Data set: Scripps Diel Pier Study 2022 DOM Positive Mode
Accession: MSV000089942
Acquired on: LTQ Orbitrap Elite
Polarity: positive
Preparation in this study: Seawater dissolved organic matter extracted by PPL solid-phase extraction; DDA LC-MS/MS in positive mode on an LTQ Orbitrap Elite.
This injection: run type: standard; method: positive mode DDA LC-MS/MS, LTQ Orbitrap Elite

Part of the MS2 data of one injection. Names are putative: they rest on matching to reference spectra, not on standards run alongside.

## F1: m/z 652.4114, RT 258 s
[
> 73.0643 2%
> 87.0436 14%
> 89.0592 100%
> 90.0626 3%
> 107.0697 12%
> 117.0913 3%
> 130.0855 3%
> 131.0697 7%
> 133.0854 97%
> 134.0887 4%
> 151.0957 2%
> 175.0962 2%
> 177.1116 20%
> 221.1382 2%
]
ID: C28H58O15, [M+NH4]+: HO-PEG14-OH or an isomer (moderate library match). OCCOCCOCCOCCOCCOCCOCCOCCOCCOCCOCCOCCOCCOCCO.
Peaks: m/z 221.1382 C10H21O5+ | m/z 177.1116 C8H17O4+ | m/z 175.0962 C8H15O4+ | m/z 133.0854 C6H13O3+ | m/z 131.0697 C6H11O3+ | m/z 117.0913 C6H13O2+ | m/z 89.0592 C4H9O2+ | m/z 87.0436 C4H7O2+ | m/z 73.0643 C4H9O+

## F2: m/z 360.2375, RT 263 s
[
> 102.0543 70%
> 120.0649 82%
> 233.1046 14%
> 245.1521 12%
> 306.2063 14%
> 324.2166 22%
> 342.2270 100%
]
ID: Likely formula C18H33NO6 ([M+H]+, ion C18H34NO6+). Estimated probability 0.96.
Peaks: m/z 342.2270 C18H32NO5+ loss of H2O | m/z 324.2166 C18H30NO4+ loss of 2 H2O | m/z 245.1521 C16H21O2+ loss of C2H13NO4 | m/z 120.0649 C4H10NO3+ | m/z 102.0543 C4H8NO2+
Ranked candidates for C18H33NO6 [M+H]+: CC(O)C(NC(=O)CCCCCCCCCCCCC(=O)O)C(=O)O (in silico), p=11% | not listed, p=89%

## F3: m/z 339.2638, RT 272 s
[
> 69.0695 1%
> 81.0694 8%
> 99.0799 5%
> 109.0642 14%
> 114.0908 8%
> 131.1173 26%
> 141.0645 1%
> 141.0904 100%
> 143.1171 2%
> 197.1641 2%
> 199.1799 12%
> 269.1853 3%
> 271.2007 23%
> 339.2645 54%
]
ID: Likely formula C19H34N2O3 ([M+H]+, ion C19H35N2O3+). Estimated probability 0.85.
Peaks: m/z 339.2645 precursor | m/z 271.2007 C14H27N2O3+ loss of C5H8 | m/z 199.1799 C11H23N2O+ loss of C8H12O2 | m/z 141.0904 C8H13O2+ loss of C11H22N2O | m/z 131.1173 C6H15N2O+ | m/z 114.0908 C6H12NO+ | m/z 109.0642 C7H9O+ | m/z 99.0799 C6H11O+ | m/z 81.0694 C6H9+

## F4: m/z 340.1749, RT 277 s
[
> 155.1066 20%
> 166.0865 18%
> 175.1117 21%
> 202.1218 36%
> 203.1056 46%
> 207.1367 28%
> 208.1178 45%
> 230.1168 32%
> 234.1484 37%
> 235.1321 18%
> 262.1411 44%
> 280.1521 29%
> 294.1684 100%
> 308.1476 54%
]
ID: Likely formula C17H25NO6 ([M+H]+, ion C17H26NO6+). Likely class: Carboxylic acids and derivatives. Estimated probability 0.94.
Peaks: m/z 308.1476 C16H22NO5+ loss of CH4O | m/z 294.1684 C16H24NO4+ loss of CH2O2 | m/z 280.1521 C15H22NO4+ loss of C2H4O2 | m/z 235.1321 C14H19O3+ loss of C3H7NO3 | m/z 234.1484 C14H20NO2+ loss of C3H6O4 | m/z 230.1168 C14H16NO2+ loss of C3H10O4 | m/z 208.1178 C8H18NO5+ loss of C9H8O | m/z 207.1367 C13H19O2+ loss of C4H7NO4 | m/z 203.1056 C13H15O2+ loss of C4H11NO4 | m/z 202.1218 C13H16NO+ loss of C4H10O5 | m/z 175.1117 C12H15O+ loss of C5H11NO5 | m/z 155.1066 C9H15O2+ loss of C8H11NO4

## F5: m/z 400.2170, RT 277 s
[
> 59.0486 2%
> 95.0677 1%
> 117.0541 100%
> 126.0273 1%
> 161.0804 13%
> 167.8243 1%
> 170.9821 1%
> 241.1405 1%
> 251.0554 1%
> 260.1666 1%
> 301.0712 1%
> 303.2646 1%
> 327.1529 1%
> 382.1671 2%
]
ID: Likely formula C16H30O10 ([M+NH4]+, ion C16H34NO10+). Likely class: Carboxylic acids and derivatives. Estimated probability 0.98.
Peaks: m/z 161.0804 C7H13O4+ | m/z 117.0541 C5H9O3+
Ranked candidates for C16H30O10 [M+NH4]+: COC(=O)COCCOCCOCCOCCOCCOCC(=O)OC, p=47% | O=C(O)CCOCCOCCOCCOCCOCCOCCC(=O)O, p=4% | not listed, p=49%

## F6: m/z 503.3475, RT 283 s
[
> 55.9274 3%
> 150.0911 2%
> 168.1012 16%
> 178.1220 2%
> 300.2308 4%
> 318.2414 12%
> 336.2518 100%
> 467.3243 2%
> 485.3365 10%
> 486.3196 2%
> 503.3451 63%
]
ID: Tentative composition C29H47N2O5+. Estimated probability 0.89.
Peaks: m/z 503.3451 precursor | m/z 485.3365 C29H45N2O4+ loss of H2O | m/z 336.2518 C20H34NO3+ loss of C9H13NO2 | m/z 318.2414 C20H32NO2+ loss of C9H15NO3 | m/z 168.1012 C9H14NO2+

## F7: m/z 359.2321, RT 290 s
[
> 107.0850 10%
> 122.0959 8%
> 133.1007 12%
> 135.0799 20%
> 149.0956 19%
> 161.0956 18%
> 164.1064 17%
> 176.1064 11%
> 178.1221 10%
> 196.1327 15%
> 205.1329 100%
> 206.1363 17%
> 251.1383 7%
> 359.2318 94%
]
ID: Composition C21H31N2O3+; not identified further. Estimated probability 0.93.
Peaks: m/z 359.2318 precursor | m/z 251.1383 C13H19N2O3+ loss of C8H12 | m/z 205.1329 C12H17N2O+ loss of C9H14O2 | m/z 196.1327 C11H18NO2+ loss of C10H13NO | m/z 178.1221 C11H16NO+ loss of C10H15NO2 | m/z 176.1064 C11H14NO+ loss of C10H17NO2 | m/z 164.1064 C10H14NO+ loss of C11H17NO2 | m/z 161.0956 C11H13O+ loss of C10H18N2O2 | m/z 149.0956 C10H13O+ | m/z 135.0799 C9H11O+ | m/z 133.1007 C10H13+ | m/z 122.0959 C8H12N+ | m/z 107.0850 C8H11+

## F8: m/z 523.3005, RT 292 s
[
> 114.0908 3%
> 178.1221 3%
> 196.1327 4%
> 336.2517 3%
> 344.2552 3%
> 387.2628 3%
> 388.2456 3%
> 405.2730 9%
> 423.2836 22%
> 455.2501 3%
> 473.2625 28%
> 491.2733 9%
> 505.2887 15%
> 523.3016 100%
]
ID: Tentative composition C27H43N2O8+. Estimated probability 0.65.
Peaks: m/z 523.3016 precursor | m/z 505.2887 C27H41N2O7+ loss of H2O | m/z 491.2733 C26H39N2O7+ loss of CH4O | m/z 473.2625 C26H37N2O6+ loss of CH6O2 | m/z 455.2501 C26H35N2O5+ loss of CH8O3 | m/z 423.2836 C23H39N2O5+ loss of C4H4O3 | m/z 405.2730 C23H37N2O4+ loss of C4H6O4 | m/z 388.2456 C23H34NO4+ loss of C4H9NO4 | m/z 387.2628 C23H35N2O3+ loss of C4H8O5 | m/z 344.2552 C22H34NO2+ loss of C5H9NO6 | m/z 336.2517 C20H34NO3+ loss of C7H9NO5 | m/z 196.1327 C11H18NO2+ | m/z 178.1221 C11H16NO+ | m/z 114.0908 C6H12NO+

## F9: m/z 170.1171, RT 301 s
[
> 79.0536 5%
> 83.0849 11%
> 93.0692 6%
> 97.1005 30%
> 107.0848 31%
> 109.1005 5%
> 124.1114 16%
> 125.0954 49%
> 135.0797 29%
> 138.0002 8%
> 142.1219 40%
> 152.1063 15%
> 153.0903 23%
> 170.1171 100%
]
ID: Composition C9H16NO2+; not identified further. Estimated probability 1.00.
Peaks: m/z 170.1171 precursor | m/z 153.0903 C9H13O2+ loss of NH3 | m/z 152.1063 C9H14NO+ loss of H2O | m/z 142.1219 C8H16NO+ loss of CO | m/z 135.0797 C9H11O+ loss of H2O + NH3 | m/z 125.0954 C8H13O+ loss of CH3NO | m/z 124.1114 C8H14N+ loss of CH2O2 | m/z 109.1005 C8H13+ loss of CH3NO2 | m/z 107.0848 C8H11+ loss of CH5NO2 | m/z 97.1005 C7H13+ loss of C2H3NO2 | m/z 93.0692 C7H9+ loss of C2H7NO2 | m/z 83.0849 C6H11+ loss of C3H5NO2 | m/z 79.0536 C6H7+ loss of C3H9NO2

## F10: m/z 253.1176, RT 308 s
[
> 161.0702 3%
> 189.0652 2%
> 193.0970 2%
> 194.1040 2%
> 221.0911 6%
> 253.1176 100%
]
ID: Likely formula C12H16N2O4 ([M+H]+, ion C12H17N2O4+). Estimated probability 0.98.
Peaks: m/z 253.1176 precursor | m/z 221.0911 C11H13N2O3+ loss of CH4O | m/z 194.1040 C10H14N2O2+• | m/z 193.0970 C10H13N2O2+ loss of C2H4O2 | m/z 189.0652 C10H9N2O2+ loss of C2H8O2 | m/z 161.0702 C9H9N2O+ loss of C3H8O3
Ranked candidates for C12H16N2O4 [M+H]+: COC(=O)Nc1cc(C)c(NC(=O)OC)cc1C (in silico), p=11% | methyl 3-[5-(3-methoxy-3-oxopropyl)pyrazin-2-yl]propanoate, COC(=O)CCc1cnc(CCC(=O)OC)cn1, p=7% | COC(=O)CCc1cnc(CCC(=O)OC)nc1, p=3% | not listed, p=79%

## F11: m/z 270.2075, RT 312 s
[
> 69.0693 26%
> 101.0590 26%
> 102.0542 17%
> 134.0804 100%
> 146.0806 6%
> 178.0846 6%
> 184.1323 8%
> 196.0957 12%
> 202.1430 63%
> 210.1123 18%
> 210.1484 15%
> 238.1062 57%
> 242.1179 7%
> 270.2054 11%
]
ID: Composition C15H28NO3+; not identified further. Estimated probability 0.91.
Peaks: m/z 270.2054 precursor | m/z 210.1484 C12H20NO2+ loss of C3H8O | m/z 202.1430 C10H20NO3+ loss of C5H8 | m/z 184.1323 C10H18NO2+ loss of C5H10O | m/z 146.0806 C6H12NO3+ loss of C9H16 | m/z 134.0804 C5H12NO3+ loss of C10H16 | m/z 102.0542 C4H8NO2+ loss of C11H20O | m/z 101.0590 C5H9O2+ loss of C10H19NO | m/z 69.0693 C5H9+

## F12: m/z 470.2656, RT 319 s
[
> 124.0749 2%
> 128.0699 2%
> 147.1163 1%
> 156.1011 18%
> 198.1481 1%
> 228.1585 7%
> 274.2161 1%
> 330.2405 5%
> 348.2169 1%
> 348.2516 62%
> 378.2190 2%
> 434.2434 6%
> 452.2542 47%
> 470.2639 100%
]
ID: Formula only (level 4): C24H40NO6P, [M+H]+.
Peaks: m/z 470.2639 precursor | m/z 452.2542 C24H39NO5P+ loss of H2O | m/z 434.2434 C24H37NO4P+ loss of 2 H2O | m/z 348.2516 C21H34NO3+ loss of C3H7O3P | m/z 330.2405 C21H32NO2+ loss of C3H9O4P | m/z 228.1585 C12H22NO3+ | m/z 156.1011 C8H14NO2+

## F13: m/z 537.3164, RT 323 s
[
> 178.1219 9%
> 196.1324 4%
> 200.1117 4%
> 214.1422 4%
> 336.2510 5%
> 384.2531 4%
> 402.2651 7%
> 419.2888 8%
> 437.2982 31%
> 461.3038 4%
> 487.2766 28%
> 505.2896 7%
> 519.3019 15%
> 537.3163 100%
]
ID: Tentative composition C28H45N2O8+. Estimated probability 0.79.
Peaks: m/z 537.3163 precursor | m/z 519.3019 C28H43N2O7+ loss of H2O | m/z 505.2896 C27H41N2O7+ loss of CH4O | m/z 487.2766 C27H39N2O6+ loss of CH6O2 | m/z 437.2982 C24H41N2O5+ loss of C4H4O3 | m/z 419.2888 C24H39N2O4+ loss of C4H6O4 | m/z 402.2651 C27H34N2O+• | m/z 384.2531 C24H34NO3+ loss of C4H11NO5 | m/z 336.2510 C20H34NO3+ | m/z 214.1422 C11H20NO3+ | m/z 196.1324 C11H18NO2+ | m/z 178.1219 C11H16NO+

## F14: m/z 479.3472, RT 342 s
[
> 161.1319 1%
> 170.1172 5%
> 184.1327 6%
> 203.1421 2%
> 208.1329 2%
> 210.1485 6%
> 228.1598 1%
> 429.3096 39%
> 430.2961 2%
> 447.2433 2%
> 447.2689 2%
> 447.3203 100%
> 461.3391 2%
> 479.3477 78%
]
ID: Likely formula C27H46N2O5 ([M+H]+, ion C27H47N2O5+). Estimated probability 0.94.
Peaks: m/z 479.3477 precursor | m/z 447.3203 C26H43N2O4+ loss of CH4O | m/z 429.3096 C26H41N2O3+ loss of CH6O2 | m/z 210.1485 C12H20NO2+ | m/z 184.1327 C10H18NO2+ | m/z 170.1172 C9H16NO2+

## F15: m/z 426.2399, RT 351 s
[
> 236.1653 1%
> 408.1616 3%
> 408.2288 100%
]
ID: Composition C24H37KNO3+; not identified further. This ion alone may not settle the call. Estimated probability 0.93.
Peaks: m/z 408.2288 C24H35KNO2+ loss of H2O

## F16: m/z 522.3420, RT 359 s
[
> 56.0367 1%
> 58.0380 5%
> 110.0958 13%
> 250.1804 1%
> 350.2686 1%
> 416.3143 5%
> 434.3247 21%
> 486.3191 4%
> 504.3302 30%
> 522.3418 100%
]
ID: Tentative composition C29H48NO7+. Estimated probability 0.70.
Peaks: m/z 522.3418 precursor | m/z 504.3302 C29H46NO6+ loss of H2O | m/z 486.3191 C29H44NO5+ loss of 2 H2O | m/z 434.3247 C26H44NO4+ loss of C3H4O3 | m/z 416.3143 C26H42NO3+ loss of C3H6O4 | m/z 110.0958 C7H12N+

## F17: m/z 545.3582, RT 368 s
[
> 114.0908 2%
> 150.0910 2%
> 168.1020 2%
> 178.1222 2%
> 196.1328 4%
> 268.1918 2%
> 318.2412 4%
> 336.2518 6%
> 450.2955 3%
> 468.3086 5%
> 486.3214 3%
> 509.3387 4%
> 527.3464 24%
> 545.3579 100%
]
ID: Composition C31H49N2O6+; not identified further. Estimated probability 0.93.
Peaks: m/z 545.3579 precursor | m/z 527.3464 C31H47N2O5+ loss of H2O | m/z 468.3086 C29H42NO4+ loss of C2H7NO2 | m/z 450.2955 C26H42O6+• | m/z 336.2518 C20H34NO3+ | m/z 318.2412 C20H32NO2+ | m/z 196.1328 C11H18NO2+ | m/z 178.1222 C11H16NO+ | m/z 168.1020 C9H14NO2+ | m/z 150.0910 C9H12NO+ | m/z 114.0908 C6H12NO+

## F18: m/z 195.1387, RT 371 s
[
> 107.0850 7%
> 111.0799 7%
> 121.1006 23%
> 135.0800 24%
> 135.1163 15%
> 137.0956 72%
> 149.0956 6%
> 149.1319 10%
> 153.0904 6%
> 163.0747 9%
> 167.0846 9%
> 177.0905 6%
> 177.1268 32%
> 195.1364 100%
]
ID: Composition C12H19O2+; not identified further. Estimated probability 0.92.
Peaks: m/z 195.1364 precursor | m/z 177.1268 C12H17O+ loss of H2O | m/z 153.0904 C9H13O2+ loss of C3H6 | m/z 149.1319 C11H17+ loss of CH2O2 | m/z 149.0956 C10H13O+ loss of C2H6O | m/z 137.0956 C9H13O+ loss of C3H6O | m/z 135.1163 C10H15+ loss of C2H4O2 | m/z 135.0800 C9H11O+ loss of C3H8O | m/z 121.1006 C9H13+ loss of C3H6O2 | m/z 111.0799 C7H11O+ loss of C5H8O | m/z 107.0850 C8H11+ loss of C4H8O2

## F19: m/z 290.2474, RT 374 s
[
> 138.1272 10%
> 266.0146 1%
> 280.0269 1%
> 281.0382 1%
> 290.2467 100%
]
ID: Composition C19H32NO+; not identified further. Estimated probability 0.98.
Peaks: m/z 290.2467 precursor | m/z 138.1272 C9H16N+ loss of C10H16O

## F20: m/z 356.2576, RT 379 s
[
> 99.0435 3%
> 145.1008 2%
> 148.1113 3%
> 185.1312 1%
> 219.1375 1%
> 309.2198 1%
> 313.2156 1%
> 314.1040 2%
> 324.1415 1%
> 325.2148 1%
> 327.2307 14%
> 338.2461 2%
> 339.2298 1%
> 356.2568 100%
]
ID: Likely formula C23H33NO2 ([M+H]+, ion C23H34NO2+). Estimated probability 0.79.
Peaks: m/z 356.2568 precursor | m/z 339.2298 C23H31O2+ loss of NH3 | m/z 338.2461 C23H32NO+ loss of H2O | m/z 327.2307 C22H31O2+ loss of CH3N | m/z 325.2148 C22H29O2+ loss of CH5N | m/z 313.2156 C21H29O2+ loss of C2H5N | m/z 309.2198 C22H29O+ loss of CH5NO | m/z 219.1375 C14H19O2+ loss of C9H15N | m/z 185.1312 C14H17+ loss of C9H17NO2 | m/z 148.1113 C10H14N+ | m/z 145.1008 C11H13+ | m/z 99.0435 C5H7O2+

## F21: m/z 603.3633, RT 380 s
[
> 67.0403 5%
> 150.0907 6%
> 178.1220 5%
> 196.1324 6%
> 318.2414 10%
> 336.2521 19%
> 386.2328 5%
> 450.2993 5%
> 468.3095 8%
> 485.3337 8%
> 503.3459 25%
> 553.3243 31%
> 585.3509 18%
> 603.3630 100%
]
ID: Tentative composition C33H51N2O8+. Estimated probability 0.65.
Peaks: m/z 603.3630 precursor | m/z 585.3509 C33H49N2O7+ loss of H2O | m/z 553.3243 C32H45N2O6+ loss of CH6O2 | m/z 503.3459 C29H47N2O5+ loss of C4H4O3 | m/z 485.3337 C29H45N2O4+ loss of C4H6O4 | m/z 468.3095 C29H42NO4+ loss of C4H9NO4 | m/z 450.2993 C29H40NO3+ loss of C4H11NO5 | m/z 336.2521 C20H34NO3+ | m/z 318.2414 C20H32NO2+ | m/z 196.1324 C11H18NO2+ | m/z 178.1220 C11H16NO+ | m/z 150.0907 C9H12NO+

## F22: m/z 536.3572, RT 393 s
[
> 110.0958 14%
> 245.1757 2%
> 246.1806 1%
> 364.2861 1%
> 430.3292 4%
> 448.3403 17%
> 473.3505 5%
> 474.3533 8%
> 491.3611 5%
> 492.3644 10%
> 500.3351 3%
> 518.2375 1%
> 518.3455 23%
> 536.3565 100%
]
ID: Formula C30H49NO7 ([M+H]+), rings plus double bonds: 7. No structure assigned.
Peaks: m/z 536.3565 precursor | m/z 518.3455 C30H48NO6+ loss of H2O | m/z 500.3351 C30H46NO5+ loss of 2 H2O | m/z 492.3644 C29H50NO5+ loss of CO2 | m/z 448.3403 C27H46NO4+ loss of C3H4O3 | m/z 430.3292 C27H44NO3+ loss of C3H6O4 | m/z 110.0958 C7H12N+

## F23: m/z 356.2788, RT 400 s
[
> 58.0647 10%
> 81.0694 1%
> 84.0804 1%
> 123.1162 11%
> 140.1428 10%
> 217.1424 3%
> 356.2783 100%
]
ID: Composition C20H38NO4+; not identified further. Estimated probability 1.00.
Peaks: m/z 356.2783 precursor | m/z 217.1424 C11H21O4+ loss of C9H17N | m/z 140.1428 C9H18N+ | m/z 123.1162 C9H15+ | m/z 84.0804 C5H10N+ | m/z 81.0694 C6H9+ | m/z 58.0647 C3H8N+

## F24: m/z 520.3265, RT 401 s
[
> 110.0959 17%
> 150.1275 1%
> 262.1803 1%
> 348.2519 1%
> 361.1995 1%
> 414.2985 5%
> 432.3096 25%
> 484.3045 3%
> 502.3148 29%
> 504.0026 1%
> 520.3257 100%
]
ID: Composition C29H46NO7+; not identified further. Estimated probability 0.99.
Peaks: m/z 520.3257 precursor | m/z 502.3148 C29H44NO6+ loss of H2O | m/z 484.3045 C29H42NO5+ loss of 2 H2O | m/z 432.3096 C26H42NO4+ loss of C3H4O3 | m/z 414.2985 C26H40NO3+ loss of C3H6O4 | m/z 348.2519 C21H34NO3+ loss of C8H12O4 | m/z 110.0959 C7H12N+

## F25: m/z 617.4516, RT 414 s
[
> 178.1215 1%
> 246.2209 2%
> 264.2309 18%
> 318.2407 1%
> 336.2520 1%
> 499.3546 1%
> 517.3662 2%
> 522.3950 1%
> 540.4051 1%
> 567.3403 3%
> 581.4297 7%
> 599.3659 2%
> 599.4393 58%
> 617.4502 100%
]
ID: Likely formula C36H60N2O6 ([M+H]+, ion C36H61N2O6+). Estimated probability 0.73.
Peaks: m/z 617.4502 precursor | m/z 599.4393 C36H59N2O5+ loss of H2O | m/z 581.4297 C36H57N2O4+ loss of 2 H2O | m/z 264.2309 C17H30NO+

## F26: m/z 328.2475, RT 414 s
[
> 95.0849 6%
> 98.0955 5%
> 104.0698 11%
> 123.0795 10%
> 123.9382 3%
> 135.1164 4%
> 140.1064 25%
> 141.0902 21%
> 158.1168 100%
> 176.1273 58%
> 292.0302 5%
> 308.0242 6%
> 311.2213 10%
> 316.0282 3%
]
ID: Composition C18H34NO4+; not identified further. Estimated probability 1.00.
Peaks: m/z 311.2213 C18H31O4+ loss of NH3 | m/z 176.1273 C8H18NO3+ loss of C10H16O | m/z 158.1168 C8H16NO2+ loss of C10H18O2 | m/z 141.0902 C8H13O2+ loss of C10H21NO2 | m/z 140.1064 C8H14NO+ loss of C10H20O3 | m/z 135.1164 C10H15+ loss of C8H19NO4 | m/z 123.0795 C8H11O+ | m/z 104.0698 C4H10NO2+ | m/z 98.0955 C6H12N+ | m/z 95.0849 C7H11+

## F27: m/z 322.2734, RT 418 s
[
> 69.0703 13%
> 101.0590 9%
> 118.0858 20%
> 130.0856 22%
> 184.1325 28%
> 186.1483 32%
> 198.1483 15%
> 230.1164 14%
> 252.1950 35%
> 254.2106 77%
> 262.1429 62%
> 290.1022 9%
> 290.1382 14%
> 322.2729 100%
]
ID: Composition C20H36NO2+; not identified further. Estimated probability 1.00.
Peaks: m/z 322.2729 precursor | m/z 254.2106 C15H28NO2+ loss of C5H8 | m/z 252.1950 C15H26NO2+ loss of C5H10 | m/z 198.1483 C11H20NO2+ loss of C9H16 | m/z 186.1483 C10H20NO2+ loss of C10H16 | m/z 184.1325 C10H18NO2+ loss of C10H18 | m/z 130.0856 C6H12NO2+ loss of C14H24 | m/z 118.0858 C5H12NO2+ | m/z 101.0590 C5H9O2+ | m/z 69.0703 C5H9+

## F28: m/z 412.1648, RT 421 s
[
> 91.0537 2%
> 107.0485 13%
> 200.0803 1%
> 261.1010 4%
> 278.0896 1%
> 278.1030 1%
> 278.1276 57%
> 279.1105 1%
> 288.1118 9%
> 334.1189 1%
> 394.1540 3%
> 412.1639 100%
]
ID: [M+H]+ of Coelenteramide (C25H21N3O3); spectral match. O=C(Cc1ccc(O)cc1)Nc1ncc(-c2ccc(O)cc2)nc1Cc1ccccc1 A positional isomer or stereoisomer could give the same spectrum.
Peaks: m/z 412.1639 precursor | m/z 394.1540 C25H20N3O2+ loss of H2O | m/z 288.1118 C18H14N3O+ loss of C7H8O2 | m/z 279.1105 C17H15N2O2+ loss of C8H7NO | m/z 278.1276 C17H16N3O+ (piece *Nc1ncc(-c2ccc(O)cc2)nc1Cc1ccccc1) | m/z 261.1010 C17H13N2O+ (piece *c1ncc(-c2ccc(O)cc2)nc1Cc1ccccc1) | m/z 200.0803 C11H10N3O+ | m/z 107.0485 C7H7O+ hydroxybenzyl | m/z 91.0537 C7H7+ benzyl/tropylium

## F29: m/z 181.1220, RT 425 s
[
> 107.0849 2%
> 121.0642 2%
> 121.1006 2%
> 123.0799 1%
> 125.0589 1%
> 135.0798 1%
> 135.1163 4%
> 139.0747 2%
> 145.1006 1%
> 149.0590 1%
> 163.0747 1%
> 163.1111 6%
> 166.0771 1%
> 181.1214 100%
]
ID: Composition C11H17O2+; not identified further. Estimated probability 1.00.
Peaks: m/z 181.1214 precursor | m/z 163.1111 C11H15O+ loss of H2O | m/z 145.1006 C11H13+ loss of 2 H2O | m/z 139.0747 C8H11O2+ loss of C3H6 | m/z 135.1163 C10H15+ loss of CH2O2 | m/z 135.0798 C9H11O+ loss of C2H6O | m/z 125.0589 C7H9O2+ loss of C4H8 | m/z 123.0799 C8H11O+ loss of C3H6O | m/z 121.1006 C9H13+ loss of C2H4O2 | m/z 121.0642 C8H9O+ loss of C3H8O | m/z 107.0849 C8H11+ loss of C3H6O2
Ranked candidates for C11H16O2 [M+H]+: Dihydroactinidiolide, CC1(C)CCCC2(C)OC(=O)C=C12, p=44% | 4,4-dimethyl-2-(2-oxopropyl)cyclohex-2-en-1-one, CC(=O)CC1=CC(C)(C)CCC1=O, p=3% | not listed, p=53%

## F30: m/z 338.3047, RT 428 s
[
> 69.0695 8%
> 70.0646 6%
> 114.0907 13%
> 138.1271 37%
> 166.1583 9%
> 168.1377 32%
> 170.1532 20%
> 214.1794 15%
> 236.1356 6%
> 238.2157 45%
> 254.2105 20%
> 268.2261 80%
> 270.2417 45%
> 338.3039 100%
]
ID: Composition C21H40NO2+; not identified further. Estimated probability 0.92.
Peaks: m/z 338.3039 precursor | m/z 270.2417 C16H32NO2+ loss of C5H8 | m/z 268.2261 C16H30NO2+ loss of C5H10 | m/z 254.2105 C15H28NO2+ loss of C6H12 | m/z 238.2157 C15H28NO+ loss of C6H12O | m/z 214.1794 C12H24NO2+ loss of C9H16 | m/z 170.1532 C10H20NO+ loss of C11H20O | m/z 168.1377 C10H18NO+ loss of C11H22O | m/z 166.1583 C11H20N+ loss of C10H20O2 | m/z 138.1271 C9H16N+ | m/z 114.0907 C6H12NO+ | m/z 70.0646 C4H8N+ | m/z 69.0695 C5H9+

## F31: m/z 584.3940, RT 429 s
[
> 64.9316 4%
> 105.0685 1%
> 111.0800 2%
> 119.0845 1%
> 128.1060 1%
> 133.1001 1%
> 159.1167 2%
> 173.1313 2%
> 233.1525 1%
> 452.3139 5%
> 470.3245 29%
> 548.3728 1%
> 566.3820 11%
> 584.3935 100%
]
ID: Precursor ion composition C35H54NO6+; no structure assigned.
Peaks: m/z 584.3935 precursor | m/z 566.3820 C35H52NO5+ loss of H2O | m/z 548.3728 C35H50NO4+ loss of 2 H2O | m/z 470.3245 C29H44NO4+ loss of C6H10O2 | m/z 452.3139 C29H42NO3+ loss of C6H12O3 | m/z 233.1525 C15H21O2+ | m/z 173.1313 C13H17+ | m/z 159.1167 C12H15+ | m/z 128.1060 C7H14NO+ | m/z 119.0845 C9H11+ | m/z 111.0800 C7H11O+

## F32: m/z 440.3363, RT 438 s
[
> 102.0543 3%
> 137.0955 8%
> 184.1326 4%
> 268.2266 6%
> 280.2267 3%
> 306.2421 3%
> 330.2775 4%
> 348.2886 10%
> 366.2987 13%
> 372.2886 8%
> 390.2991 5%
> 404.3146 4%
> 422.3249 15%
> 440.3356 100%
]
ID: Composition C25H46NO5+; not identified further. Estimated probability 0.99.
Peaks: m/z 440.3356 precursor | m/z 422.3249 C25H44NO4+ loss of H2O | m/z 404.3146 C25H42NO3+ loss of 2 H2O | m/z 390.2991 C24H40NO3+ loss of CH6O2 | m/z 372.2886 C24H38NO2+ loss of CH8O3 | m/z 366.2987 C22H40NO3+ loss of C3H6O2 | m/z 348.2886 C22H38NO2+ loss of C3H8O3 | m/z 330.2775 C22H36NO+ loss of C3H10O4 | m/z 306.2421 C19H32NO2+ loss of C6H14O3 | m/z 280.2267 C17H30NO2+ loss of C8H16O3 | m/z 268.2266 C16H30NO2+ loss of C9H16O3 | m/z 184.1326 C10H18NO2+ | m/z 137.0955 C9H13O+ | m/z 102.0543 C4H8NO2+

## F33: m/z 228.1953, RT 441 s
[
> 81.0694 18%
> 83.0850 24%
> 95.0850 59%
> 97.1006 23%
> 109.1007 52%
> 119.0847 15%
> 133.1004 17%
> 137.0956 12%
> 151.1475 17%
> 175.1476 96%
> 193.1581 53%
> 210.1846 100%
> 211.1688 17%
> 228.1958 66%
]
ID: Composition C13H26NO2+; not identified further. Likely class: Fatty Acyls. Estimated probability 1.00.
Peaks: m/z 228.1958 precursor | m/z 211.1688 C13H23O2+ loss of NH3 | m/z 210.1846 C13H24NO+ loss of H2O | m/z 193.1581 C13H21O+ loss of H2O + NH3 | m/z 175.1476 C13H19+ loss of 2 H2O + NH3 | m/z 151.1475 C11H19+ loss of C2H7NO2 | m/z 133.1004 C10H13+ loss of C3H13NO2 | m/z 119.0847 C9H11+ loss of C4H15NO2 | m/z 109.1007 C8H13+ loss of C5H13NO2 | m/z 97.1006 C7H13+ loss of C6H13NO2 | m/z 95.0850 C7H11+ loss of C6H15NO2 | m/z 83.0850 C6H11+ loss of C7H15NO2 | m/z 81.0694 C6H9+ loss of C7H17NO2
